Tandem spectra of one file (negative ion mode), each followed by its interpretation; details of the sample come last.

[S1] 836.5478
strong (>30%): 152.9959 [C3H6O5P-] 283.2643 [C18H35O2-] 419.2572 [C21H40O6P-]
medium (5-30%): 78.9587 [O3P-] 303.2322 [C20H31O2-] 329.2486 [C22H33O2-] 437.2660 [C21H42O7P-] 749.5086
weak (<5%): 154.1371
Which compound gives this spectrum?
Fragments are those of a phosphatidylserine. Mass fits PS 18:0_22:5, C46H80NO10P, as [M-H]-. Double-bond positions are not determined.

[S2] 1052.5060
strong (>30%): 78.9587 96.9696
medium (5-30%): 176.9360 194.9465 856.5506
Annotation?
Not annotated.

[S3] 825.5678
strong (>30%): 281.2488 [C18H33O2-] 305.2492 [C20H33O2-] 307.2659 309.2803 [C20H37O2-] 333.2803 [C22H37O2-] 825.5671 [C46H82O10P- precursor]
medium (5-30%): 152.9958 [C3H6O5P-] 245.2183 279.0475 342.3660 413.0128 554.4735 643.5963 762.7805
Which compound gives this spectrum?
phosphatidylglycerol (or its isomer BMP); PG 40:4; C46H83O10P; [M-H]-. Sum composition; the individual chains are not resolved.

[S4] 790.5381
strong (>30%): 267.2330 [C17H31O2-] 281.2479 [C18H33O2-] 303.2326 [C20H31O2-] 329.2492 [C22H33O2-]
medium (5-30%): 122.9525 153.9140 197.1326 [C15H17-] 222.8013 255.2332 [C16H31O2-] 285.2587 [C21H33-] 348.8731 457.2878 [C28H42O3P-] 478.2924 [C23H45NO7P-] 547.5327
Which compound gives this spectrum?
Likely formula C45H78NO8P ([M-H]-, ion C45H77NO8P-). (p = 0.95).

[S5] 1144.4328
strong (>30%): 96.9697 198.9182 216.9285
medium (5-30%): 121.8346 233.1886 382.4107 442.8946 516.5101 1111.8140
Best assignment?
No annotation.

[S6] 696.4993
strong (>30%): 277.2173 [C18H29O2-]
medium (5-30%): 251.2018 [C16H27O2-] 305.2478 [C20H33O2-] 436.2833 [C21H43NO6P-]
weak (<5%): 278.2209 664.5840 696.5028 [C39H71NO7P- precursor]
Annotation?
The ion is C39H71NO7P-. (p = 1.00).

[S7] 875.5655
strong (>30%): 241.0124 [C6H10O8P-] 283.2639 [C18H35O2-] 293.2487 [C19H33O2-] 875.5652 [C46H84O13P- precursor]
medium (5-30%): 78.9586 [O3P-] 152.9958 [C3H6O5P-] 223.0015 [C6H8O7P-] 293.2787 293.8492 419.2561 [C21H40O6P-] 581.3122 687.9639
weak (<5%): 164.1138 168.1229
Best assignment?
[M-H]- of PI 18:0_19:2, C46H85O13P (rule-based lipid annotation).

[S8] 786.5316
strong (>30%): 78.9587 [O3P-] 152.9959 [C3H6O5P-] 279.2331 [C18H31O2-] 281.2487 [C18H33O2-] 283.2644 [C18H35O2-] 699.4990 [C39H72O8P- (C3H5NO2 lost)]
medium (5-30%): 96.9696 [H2O4P-] 253.2177 [C16H29O2-] 255.2332 [C16H31O2-] 415.2270 417.2417 [C21H38O6P-] 419.2569 [C21H40O6P-] 437.2675 [C21H42O7P-] 786.5322 [C42H77NO10P- precursor]
Annotation?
[M-H]- of PS 36:2, C42H78NO10P (rule-based lipid annotation).

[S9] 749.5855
strong (>30%): 168.0433 [C4H11NO4P-] 689.5623 [C38H78N2O6P- (C2H4O2 lost)]
medium (5-30%): 78.9587 [O3P-] 255.2332 [C16H31O2-] 281.2491 [C18H33O2-] 282.2526 283.2554 690.5667
weak (<5%): 256.2361
Best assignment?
[M+HCOO]- of SM 34:0;O2, C39H81N2O6P (rule-based lipid annotation).

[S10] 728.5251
strong (>30%): 267.2332 [C17H31O2-] 281.2483 [C18H33O2-]
medium (5-30%): 268.2374 269.2475 416.7411 728.5213 [C40H75NO8P- precursor]
weak (<5%): 80.0472 133.8546 197.8405 279.2349
Which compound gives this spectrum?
Ion formula probably C40H75NO8P-.

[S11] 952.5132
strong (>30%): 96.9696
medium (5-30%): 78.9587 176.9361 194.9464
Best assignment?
Unknown.

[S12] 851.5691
strong (>30%): 241.0122 [C6H10O8P-] 269.2480 [C17H33O2-] 283.2645 [C18H35O2-] 851.5713 [C44H84O13P- precursor]
medium (5-30%): 78.9586 [O3P-] 152.9951 [C3H6O5P-] 223.0013 [C6H8O7P-] 419.2593 [C28H35O3-] 581.3121
weak (<5%): 229.2278 454.8835 736.5608
What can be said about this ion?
Lipid: PI 17:0_18:0 (C44H85O13P, [M-H]-).

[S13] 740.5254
strong (>30%): 279.2329 [C18H31O2-] 281.2486 [C18H33O2-] 305.2487 [C20H33O2-]
medium (5-30%): 140.0117 [C2H7NO4P-] 253.2182 [C16H29O2-] 255.2327 [C16H31O2-] 307.2646 [C20H35O2-] 740.5232 [C41H75NO8P- precursor]
Annotation?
Fragments are those of a phosphatidylethanolamine. Mass fits PE 36:3, C41H76NO8P, as [M-H]-. Only the total of carbons and double bonds is known.

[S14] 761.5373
strong (>30%): 255.2331 [C16H31O2-] 281.2488 [C18H33O2-] 295.2642 [C19H35O2-]
medium (5-30%): 152.9959 [C3H6O5P-] 269.2483 [C17H33O2-] 761.5362 [C41H78O10P- precursor]
weak (<5%): 296.2682
Best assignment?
[M-H]- of PG 35:1, C41H79O10P (rule-based lipid annotation).

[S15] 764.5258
strong (>30%): 281.2484 [C18H33O2-] 303.2333 [C20H31O2-]
medium (5-30%): 241.2172 [C15H29O2-] 259.2429 [C19H31-] 305.2488 [C20H33O2-] 478.2960 764.5354
weak (<5%): 78.9585 [O3P-] 140.0118 [C2H7NO4P-] 279.2315 303.2010
Identity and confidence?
PE 18:1_20:4, C43H76NO8P, [M-H]-; phosphatidylethanolamine by its class-specific fragments.

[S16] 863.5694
strong (>30%): 241.0120 [C6H10O8P-] 281.2487 [C18H33O2-] 283.2643 [C18H35O2-] 863.5690 [C45H84O13P- precursor]
medium (5-30%): 78.9587 [O3P-] 152.9958 [C3H6O5P-] 223.0015 [C6H8O7P-] 297.0381 [C9H14O9P-] 419.2570 [C21H40O6P-] 581.3100 [C27H50O11P-]
weak (<5%): 259.0222 [C6H12O9P-]
Annotation?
PI 18:0_18:1, C45H85O13P, [M-H]-; phosphatidylinositol by its class-specific fragments.

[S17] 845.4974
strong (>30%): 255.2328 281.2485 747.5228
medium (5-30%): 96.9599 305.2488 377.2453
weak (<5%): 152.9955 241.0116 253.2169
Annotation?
Unknown.

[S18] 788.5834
strong (>30%): 253.2175 [C16H29O2-] 279.2335 [C18H31O2-] 728.5634
medium (5-30%): 96.9696 [H2O4P-] 152.9955 [C3H6O5P-] 281.2493 [C18H33O2-] 283.2641 [C18H35O2-] 492.3495
weak (<5%): 254.2234 389.3690 432.2063 601.3616 658.3925
Identity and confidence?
Likely formula C42H82NO7P ([M+HCOO]-, ion C43H83NO9P-). (p = 0.94).

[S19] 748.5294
strong (>30%): 303.2325 [C20H31O2-] 329.2489 [C22H33O2-]
medium (5-30%): 285.2588 [C21H33-] 305.2476 [C20H33O2-] 436.2828 [C21H43NO6P-] 748.5317 [C43H75NO7P- precursor]
weak (<5%): 140.0117 [C2H7NO4P-]
Identity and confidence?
The ion is C43H75NO7P-. (p = 1.00).

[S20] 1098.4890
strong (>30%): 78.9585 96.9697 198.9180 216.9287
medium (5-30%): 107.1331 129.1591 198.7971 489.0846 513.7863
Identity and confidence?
Unassigned.

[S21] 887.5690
strong (>30%): 241.0120 [C6H10O8P-] 283.2643 [C18H35O2-] 305.2488 [C20H33O2-] 887.5693 [C47H84O13P- precursor]
medium (5-30%): 78.9586 [O3P-] 152.9958 [C3H6O5P-] 223.0014 [C6H8O7P-] 297.0380 [C9H14O9P-] 419.2571 [C21H40O6P-] 581.3101 [C27H50O11P-]
weak (<5%): 96.9695 [H2O4P-] 259.0222 [C6H12O9P-] 599.3207 [C27H52O12P-]
Annotation?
Lipid: PI 18:0_20:3 (C47H85O13P, [M-H]-). Chain lengths come from the fragments; sn-positions and double-bond positions are open.

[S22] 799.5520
strong (>30%): 283.2642 [C18H35O2-] 305.2488 [C20H33O2-]
medium (5-30%): 152.9959 [C3H6O5P-] 799.5543 [C44H80O10P- precursor]
Identity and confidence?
[M-H]- of PG 18:0_20:3, C44H81O10P (rule-based lipid annotation). Double-bond positions are not determined.

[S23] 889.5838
strong (>30%): 241.0120 [C6H10O8P-] 283.2644 [C18H35O2-] 307.2645 [C20H35O2-] 889.5850 [C47H86O13P- precursor]
medium (5-30%): 78.9587 [O3P-] 152.9959 [C3H6O5P-] 223.0014 [C6H8O7P-] 297.0386 [C9H14O9P-] 419.2572 [C21H40O6P-] 581.3101 [C27H50O11P-]
weak (<5%): 259.0220 [C6H12O9P-]
Which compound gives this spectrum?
Head-group and chain ions give phosphatidylinositol: PI 18:0_20:2, C47H87O13P, [M-H]-. Double-bond positions are not determined.

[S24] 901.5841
strong (>30%): 241.0121 [C6H10O8P-] 283.2646 [C18H35O2-] 319.2644 [C21H35O2-] 901.5837 [C48H86O13P- precursor]
medium (5-30%): 78.9587 [O3P-] 152.9960 [C3H6O5P-] 223.0007 [C6H8O7P-] 419.2553 [C21H40O6P-] 581.3105 [C27H50O11P-]
weak (<5%): 96.9695 [H2O4P-]
Annotation?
phosphatidylinositol; PI 18:0_21:3; C48H87O13P; [M-H]-.

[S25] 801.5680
strong (>30%): 281.2488 [C18H33O2-] 309.2807 [C20H37O2-]
medium (5-30%): 152.9964 [C3H6O5P-] 283.2637 [C18H35O2-] 307.2640 [C20H35O2-] 801.5708 [C44H82O10P- precursor]
What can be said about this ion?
Level 3: PG 18:1_20:1 | C44H83O10P | [M-H]-. Chain lengths come from the fragments; sn-positions and double-bond positions are open.

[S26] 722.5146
strong (>30%): 303.2333 [C20H31O2-]
medium (5-30%): 259.2427 [C19H31-] 418.2747 436.2829 [C21H43NO6P-] 722.5148 [C41H73NO7P- precursor]
Identity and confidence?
The ion is C41H73NO7P-. (p = 1.00).

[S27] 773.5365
strong (>30%): 281.2487 [C18H33O2-]
medium (5-30%): 152.9958 [C3H6O5P-] 773.5365 [C42H78O10P- precursor]
Identity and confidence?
[M-H]- of PG 18:1_18:1, C42H79O10P (rule-based lipid annotation).

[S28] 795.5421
strong (>30%): 241.0114 [C6H10O8P-] 255.2329 [C16H31O2-] 377.2466 [C19H38O5P-] 795.5416 [C41H80O12P- precursor]
medium (5-30%): 78.9587 [O3P-] 96.9695 [H2O4P-] 223.0019 [C6H8O7P-] 539.2985 [C25H48O10P-]
Which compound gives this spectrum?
[M-H]- of PI O-32:0, C41H81O12P. (p = 0.99).

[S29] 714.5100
strong (>30%): 253.2174 [C16H29O2-] 279.2329 [C18H31O2-] 281.2487 [C18H33O2-]
medium (5-30%): 255.2326 [C16H31O2-] 714.5096 [C39H73NO8P- precursor]
weak (<5%): 140.0124 [C2H7NO4P-]
Annotation?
[M-H]- of PE 16:1_18:1, C39H74NO8P (rule-based lipid annotation). Double-bond positions are not determined.

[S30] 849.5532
strong (>30%): 241.0121 [C6H10O8P-] 267.2328 [C17H31O2-] 283.2642 [C18H35O2-] 849.5539 [C44H82O13P- precursor]
medium (5-30%): 78.9586 [O3P-] 152.9959 [C3H6O5P-] 223.0017 [C6H8O7P-] 255.2331 [C16H31O2-] 269.2485 [C17H33O2-] 281.2481 [C18H33O2-] 295.2643 [C19H35O2-] 297.0389 [C9H14O9P-] 419.2553 [C21H40O6P-] 581.3114 [C27H50O11P-]
Annotation?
Lipid: PI 35:1 (C44H83O13P, [M-H]-). Sum composition; the individual chains are not resolved.

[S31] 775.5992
strong (>30%): 168.0432 [C4H11NO4P-] 715.5784 [C40H80N2O6P- (C2H4O2 lost)]
medium (5-30%): 78.9587 [O3P-] 716.5817
Which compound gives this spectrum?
[M+HCOO]- of SM 36:1;O2, C41H83N2O6P (rule-based lipid annotation). Sum composition; the individual chains are not resolved.

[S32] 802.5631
strong (>30%): 253.2174 [C16H29O2-] 279.2330 [C18H31O2-] 281.2487 [C18H33O2-] 742.5413 [C41H77NO8P- (C2H4O2 lost)]
medium (5-30%): 168.0433 [C4H11NO4P-] 255.2331 [C16H31O2-]
What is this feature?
Fragments are those of a phosphatidylcholine. Mass fits PC 34:2, C42H80NO8P, as [M+HCOO]-.

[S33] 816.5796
strong (>30%): 267.2330 [C17H31O2-] 281.2491 [C18H33O2-] 756.5516
medium (5-30%): 96.9698 [H2O4P-] 253.2176 [C16H29O2-] 255.2319 279.2331 [C18H31O2-] 282.2524 293.2492 [C19H33O2-]
weak (<5%): 168.0433 [C4H11NO4P-] 200.2365 289.6873 295.2656 477.6635
Identity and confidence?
phosphatidylcholine; PC 17:1_18:1; C43H82NO8P; [M+HCOO]-. Double-bond positions are not determined.

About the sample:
Source: Homo sapiens
Instrument: Thermo Q Exactive Orbitrap
Sample metadata: extract: butanol-methanol (1:1); method: negative polarity, reversed-phase C18; material: LNCaP AI cells; strain: LNCaP AI; chromatography: Reversed phase; Acquity CSH C18 (100 x 2.1mm, 1.7um)
Title: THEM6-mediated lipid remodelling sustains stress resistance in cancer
